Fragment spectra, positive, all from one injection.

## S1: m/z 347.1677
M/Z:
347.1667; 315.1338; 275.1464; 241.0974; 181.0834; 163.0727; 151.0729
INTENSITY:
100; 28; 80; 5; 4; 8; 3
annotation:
C14H28NaO8+ precursor; -; C11H24NaO6+; -; C8H14NaO3+; -; C7H12NaO2+
Call: C14H28NaO8+; most likely C14H28O8 as [M+Na]+. No structure assigned. Another ion of the same compound would help confirm this. (p = 0.92). Elutes at 234 s.

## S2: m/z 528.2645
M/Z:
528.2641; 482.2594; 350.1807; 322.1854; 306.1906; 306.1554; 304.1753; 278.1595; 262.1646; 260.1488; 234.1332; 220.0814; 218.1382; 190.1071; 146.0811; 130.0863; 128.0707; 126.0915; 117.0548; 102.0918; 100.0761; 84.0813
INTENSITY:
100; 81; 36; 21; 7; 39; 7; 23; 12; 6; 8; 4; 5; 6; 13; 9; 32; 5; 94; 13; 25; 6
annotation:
C22H42NO13+ precursor; C21H40NO11+; C15H28NO8+; C14H28NO7+; C14H28NO6+; C13H24NO7+; C14H26NO6+; C12H24NO6+; C12H24NO5+; C12H22NO5+; C10H20NO5+; C8H14NO6+; C10H20NO4+; C8H16NO4+; C6H12NO3+; C6H12NO2+; C6H10NO2+; C7H12NO+; C5H9O3+; C5H12NO+; C5H10NO+; C5H10N+
Call: The ion is C22H42NO13+. Likely class: Carboxylic acids and derivatives. (p = 0.97). Elutes at 248 s.

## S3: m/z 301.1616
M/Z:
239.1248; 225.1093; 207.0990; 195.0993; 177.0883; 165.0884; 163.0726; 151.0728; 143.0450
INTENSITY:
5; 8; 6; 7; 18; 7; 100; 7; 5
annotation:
C9H15N6O2+; C8H13N6O2+; C8H11N6O+; C7H11N6O+; -; C6H9N6+; C6H7N6+; -; C5H7N2O3+
Call: C11H21N6O4+; most likely C11H20N6O4 as [M+H]+. No structure assigned. (p = 0.93). Elutes at 247 s.
Possible structures (probability): COCNc1nc(N(CO)COC)nc(N(CO)COC)n1 as [M+H-H2O]+ (0.18); COCNc1nc(NC(C)=O)nc(N(COC)COC)n1 as [M+H]+ (0.07); COCN(CO)c1nc(NCO)nc(N(COC)COC)n1 as [M+H-H2O]+ (0.06); COCNc1nc(N(C)COC)nc(N(C=O)COC)n1 as [M+H]+ (0.04); other (0.65)

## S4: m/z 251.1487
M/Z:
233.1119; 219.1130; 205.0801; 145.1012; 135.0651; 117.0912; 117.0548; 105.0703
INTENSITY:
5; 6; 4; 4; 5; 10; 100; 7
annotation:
-; -; -; -; C5H11O4+; C6H13O2+; C5H9O3+; C8H9+
Call: C11H23O6+; most likely C11H22O6 as [M+H]+. No structure assigned. (p = 0.96). Elutes at 240 s.
Possible structures for C11H22O6 [M+H]+ (probability): 2-[2-(2-ethoxyethoxy)ethoxy]ethyl 2-methoxyacetate, CCOCCOCCOCCOC(=O)COC (0.07); methyl 2-[2-[2-(2-ethoxyethoxy)ethoxy]ethoxy]acetate, CCOCCOCCOCCOCC(=O)OC (0.03); other (0.90)

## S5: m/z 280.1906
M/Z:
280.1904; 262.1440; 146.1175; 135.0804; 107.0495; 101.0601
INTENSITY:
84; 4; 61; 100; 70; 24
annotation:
C16H26NO3+ precursor; -; C7H16NO2+; C9H11O+; C7H7O+; C5H9O2+
Call: C16H26NO3+; most likely C16H25NO3 as [M+H]+. No structure assigned. (p = 0.91). Elutes at 234 s.

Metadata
Source given for the study: environmental samples
Mass spectrometer: Q Exactive
Preparation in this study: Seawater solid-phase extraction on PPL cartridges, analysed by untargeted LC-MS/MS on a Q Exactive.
Extract: PPL solid-phase extraction
Material: coastal sea water DOM
Title: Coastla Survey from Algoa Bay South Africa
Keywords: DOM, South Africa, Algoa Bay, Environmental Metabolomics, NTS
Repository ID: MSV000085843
